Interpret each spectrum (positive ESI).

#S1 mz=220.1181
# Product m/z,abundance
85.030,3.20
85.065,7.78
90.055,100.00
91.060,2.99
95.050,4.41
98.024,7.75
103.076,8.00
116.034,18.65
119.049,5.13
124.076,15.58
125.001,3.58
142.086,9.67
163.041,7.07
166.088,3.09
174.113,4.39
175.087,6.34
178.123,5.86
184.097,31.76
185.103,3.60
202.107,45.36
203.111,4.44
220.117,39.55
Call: Level 2: pantothenic acid | C9H17NO5 | [M+H]+ | CC(C)(CO)C(O)C(=O)NCCC(=O)O. Class: Organooxygen compounds. Retention 35 s.
Peak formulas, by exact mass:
- 220.117: C9H18NO5+ (precursor)
- 202.107: C9H16NO4+ loss of H2O
- 184.097: C9H14NO3+ loss of 2 H2O
- 174.113: C8H16NO3+ loss of CH2O2
- 142.086: C7H12NO2+ loss of C2H6O3
- 124.076: C7H10NO+ loss of C2H8O4
- 116.034: C4H6NO3+ (*C(=O)NCCC(=O)O)
- 103.076: C5H11O2+ (*C(O)C(C)(C)CO)
- 98.024: C4H4NO2+ loss of C5H14O3
- 95.050: C6H7O+ loss of C3H11NO4
- 90.055: C3H8NO2+ loss of C6H10O3
- 85.065: C5H9O+ loss of C4H9NO4

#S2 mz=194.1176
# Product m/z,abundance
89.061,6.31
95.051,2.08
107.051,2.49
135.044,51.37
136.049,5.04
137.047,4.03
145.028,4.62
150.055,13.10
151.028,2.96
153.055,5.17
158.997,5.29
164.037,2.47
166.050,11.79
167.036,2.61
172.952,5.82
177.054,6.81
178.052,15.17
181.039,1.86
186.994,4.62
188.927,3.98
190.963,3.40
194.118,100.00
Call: The ion is C11H16NO2+. Estimated probability 0.98. Retention 44 s.
Peak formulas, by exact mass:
- 194.118: C11H16NO2+ (precursor)
- 150.055: C8H8NO2+ loss of C3H8
- 135.044: C8H7O2+ loss of C3H9N

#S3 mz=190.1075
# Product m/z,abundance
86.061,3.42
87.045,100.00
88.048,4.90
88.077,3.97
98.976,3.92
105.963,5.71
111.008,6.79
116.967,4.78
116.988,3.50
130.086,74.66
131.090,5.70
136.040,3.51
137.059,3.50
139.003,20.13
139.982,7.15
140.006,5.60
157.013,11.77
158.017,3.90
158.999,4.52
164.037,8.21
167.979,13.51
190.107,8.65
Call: The ion is C8H16NO4+. Class: Carboxylic acids and derivatives. Estimated probability 1.00. Retention 50 s.
Peak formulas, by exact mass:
- 190.107: C8H16NO4+ (precursor)
- 130.086: C6H12NO2+ loss of C2H4O2
- 87.045: C4H7O2+ loss of C4H9NO2

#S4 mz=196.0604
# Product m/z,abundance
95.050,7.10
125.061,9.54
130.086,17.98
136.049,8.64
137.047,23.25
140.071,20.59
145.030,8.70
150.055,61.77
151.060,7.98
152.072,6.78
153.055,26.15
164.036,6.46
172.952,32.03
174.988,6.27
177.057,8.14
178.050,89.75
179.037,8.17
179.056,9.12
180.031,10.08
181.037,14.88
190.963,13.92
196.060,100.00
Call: Ion C9H10NO4+, likely [M+H]+ of C9H9NO4; structure open. Estimated probability 0.91. Retention 61 s.
Peak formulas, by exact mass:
- 196.060: C9H10NO4+ (precursor)
- 181.037: C8H7NO4+•
- 178.050: C9H8NO3+ loss of H2O
- 153.055: C8H9O3+ loss of HNCO
- 150.055: C8H8NO2+ loss of CH2O2
- 140.071: C7H10NO2+ loss of C2O2
- 137.047: C7H7NO2+•

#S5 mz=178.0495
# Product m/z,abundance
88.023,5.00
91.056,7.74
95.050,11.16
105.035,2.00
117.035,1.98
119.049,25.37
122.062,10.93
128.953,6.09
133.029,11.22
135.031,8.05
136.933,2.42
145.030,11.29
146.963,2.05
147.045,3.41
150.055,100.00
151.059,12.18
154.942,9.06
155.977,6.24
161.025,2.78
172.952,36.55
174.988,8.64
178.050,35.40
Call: The ion is C9H8NO3+. Estimated probability 0.96. Retention 62 s.
Peak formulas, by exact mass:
- 178.050: C9H8NO3+ (precursor)
- 150.055: C8H8NO2+ loss of CO
- 133.029: C8H5O2+ loss of CH3NO
- 119.049: C8H7O+ loss of CHNO2
- 95.050: C6H7O+ loss of C3HNO2
Possible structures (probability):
- 5-Methoxyisatin, COc1ccc2c(c1)C(=O)C(=O)N2 as [M+H]+, p=10%
- 2-Hydroxy-7-methoxy-2H-1,4-benzoxazin-3(4H)-one, COc1ccc2c(c1)OC(O)C(=O)N2 as [M+H-H2O]+, p=3%
- not listed, p=87%

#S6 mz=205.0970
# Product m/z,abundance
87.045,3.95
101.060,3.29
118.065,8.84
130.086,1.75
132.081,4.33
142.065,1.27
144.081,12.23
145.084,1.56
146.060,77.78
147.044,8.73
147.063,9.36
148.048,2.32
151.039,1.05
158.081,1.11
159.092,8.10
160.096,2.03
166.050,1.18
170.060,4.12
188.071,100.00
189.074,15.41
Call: Level 2: Tryptophan | C11H12N2O2 | [M+H]+ | NC(Cc1c[nH]c2ccccc12)C(=O)O Alternative with the same formula: O=C(O)CNCc1c[nH]c2ccccc12. Class: Organoheterocyclic compounds > Indoles and derivatives. Retention 66 s.
Peak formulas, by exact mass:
- 188.071: C11H10NO2+ loss of NH3
- 170.060: C11H8NO+ loss of H2O + NH3
- 159.092: C10H11N2+ loss of CH2O2
- 146.060: C9H8NO+ loss of C2H5NO
- 144.081: C10H10N+ loss of CH3NO2
- 142.065: C10H8N+ loss of CH5NO2
- 132.081: C9H10N+ loss of C2H3NO2
- 118.065: C8H8N+ loss of C3H5NO2

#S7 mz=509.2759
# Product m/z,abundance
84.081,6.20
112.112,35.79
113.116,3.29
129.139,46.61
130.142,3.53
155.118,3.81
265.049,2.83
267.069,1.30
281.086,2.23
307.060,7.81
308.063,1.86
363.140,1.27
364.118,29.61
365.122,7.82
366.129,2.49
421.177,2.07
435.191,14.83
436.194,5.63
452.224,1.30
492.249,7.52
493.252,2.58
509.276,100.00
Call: Ion C28H37N4O5+, likely [M+H]+ of C28H36N4O5; structure open. Estimated probability 0.97. Retention 88 s.
Peak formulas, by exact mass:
- 509.276: C28H37N4O5+ (precursor)
- 492.249: C28H34N3O5+ loss of NH3
- 435.191: C25H27N2O5+ loss of C3H10N2
- 421.177: C24H25N2O5+ loss of C4H12N2
- 307.060: C18H11O5+
- 155.118: C8H15N2O+
- 129.139: C7H17N2+
- 112.112: C7H14N+
- 84.081: C5H10N+

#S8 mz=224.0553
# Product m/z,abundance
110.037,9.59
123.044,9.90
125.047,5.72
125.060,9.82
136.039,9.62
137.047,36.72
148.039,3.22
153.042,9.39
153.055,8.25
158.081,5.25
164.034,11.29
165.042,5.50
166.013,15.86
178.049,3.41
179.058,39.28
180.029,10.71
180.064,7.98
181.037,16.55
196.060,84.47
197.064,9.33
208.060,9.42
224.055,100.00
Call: The ion is C10H10NO5+. Estimated probability 1.00. Retention 90 s.
Peak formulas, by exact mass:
- 224.055: C10H10NO5+ (precursor)
- 196.060: C9H10NO4+ loss of CO
- 181.037: C8H7NO4+•
- 180.029: C8H6NO4+ loss of C2H4O
- 179.058: C9H9NO3+•
- 178.049: C9H8NO3+ loss of CH2O2
- 166.013: C7H4NO4+ loss of C3H6O
- 164.034: C8H6NO3+ loss of C2H4O2
- 153.055: C8H9O3+ loss of C2HNO2
- 153.042: C7H7NO3+•
- 137.047: C7H7NO2+•
- 136.039: C7H6NO2+ loss of C3H4O3
- 125.060: C7H9O2+ loss of C3HNO3
- 123.044: C7H7O2+ loss of C3H3NO3
- 110.037: C6H6O2+•

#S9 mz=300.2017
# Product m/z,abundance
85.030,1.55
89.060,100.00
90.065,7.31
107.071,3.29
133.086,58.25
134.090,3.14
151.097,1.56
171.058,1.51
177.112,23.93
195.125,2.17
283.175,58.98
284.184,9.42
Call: [M+NH4]+ of C12H26O7: Hexaethylene glycol, OCCOCCOCCOCCOCCOCCO. Class: Organooxygen compounds. Estimated probability 0.94. Retention 93 s.
Peak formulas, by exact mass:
- 283.175: C12H27O7+ loss of NH3
- 133.086: C6H13O3+ (*CCOCCOCCO)
- 89.060: C4H9O2+ (*CCOCCO)
Possible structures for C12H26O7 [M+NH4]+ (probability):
- Hexaethylene glycol, OCCOCCOCCOCCOCCOCCO, p=94%
- not listed, p=6%

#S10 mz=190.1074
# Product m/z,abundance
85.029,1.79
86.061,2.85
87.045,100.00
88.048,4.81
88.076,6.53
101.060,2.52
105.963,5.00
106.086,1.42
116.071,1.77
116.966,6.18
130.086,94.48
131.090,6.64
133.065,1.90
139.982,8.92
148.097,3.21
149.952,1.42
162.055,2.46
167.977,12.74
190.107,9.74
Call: The ion is C8H16NO4+. Class: Carboxylic acids and derivatives. Estimated probability 1.00. Retention 94 s.
Peak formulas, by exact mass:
- 190.107: C8H16NO4+ (precursor)
- 130.086: C6H12NO2+ loss of C2H4O2
- 88.076: C4H10NO+ loss of C4H6O3
- 87.045: C4H7O2+ loss of C4H9NO2

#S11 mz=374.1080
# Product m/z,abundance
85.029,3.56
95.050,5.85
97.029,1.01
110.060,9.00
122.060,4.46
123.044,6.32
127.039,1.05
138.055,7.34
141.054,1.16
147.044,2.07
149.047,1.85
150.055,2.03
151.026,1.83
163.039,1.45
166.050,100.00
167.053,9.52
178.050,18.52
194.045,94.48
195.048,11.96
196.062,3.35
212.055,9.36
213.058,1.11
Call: C15H19NO10, [M+H]+: DIMBOA + O-Hex or an isomer (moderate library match). COc1ccc2c(c1)OC(OC1OC(CO)C(O)C(O)C1O)C(=O)N2O. Belongs to Organooxygen compounds. Retention 97 s.
Peak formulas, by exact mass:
- 212.055: C9H10NO5+ loss of C6H10O5
- 196.062: C9H10NO4+ loss of C6H10O6
- 194.045: C9H8NO4+ loss of C6H12O6
- 178.050: C9H8NO3+ loss of C6H12O7
- 166.050: C8H8NO3+
- 138.055: C7H8NO2+
- 122.060: C7H8NO+
- 110.060: C6H8NO+
- 95.050: C6H7O+
- 85.029: C4H5O2+

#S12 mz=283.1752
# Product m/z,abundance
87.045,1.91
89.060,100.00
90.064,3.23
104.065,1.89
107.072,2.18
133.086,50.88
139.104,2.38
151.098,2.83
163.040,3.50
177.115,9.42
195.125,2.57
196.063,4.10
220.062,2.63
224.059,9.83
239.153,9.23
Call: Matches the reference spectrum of Hexaethylene glycol. Formula C12H26O7, ion [M+H]+, structure OCCOCCOCCOCCOCCOCCO. Class: Organic oxygen compounds / Organooxygen compounds. Retention 98 s.
Peak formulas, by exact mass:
- 133.086: C6H13O3+ (*CCOCCOCCO)
- 89.060: C4H9O2+ (*CCOCCO)

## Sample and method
Organism or sample type: Zea mays
MS platform: Q-Exactive
Run details: method: Q-Exactive LC-MS/MS; health: infected
Data set: 3D-Maize I
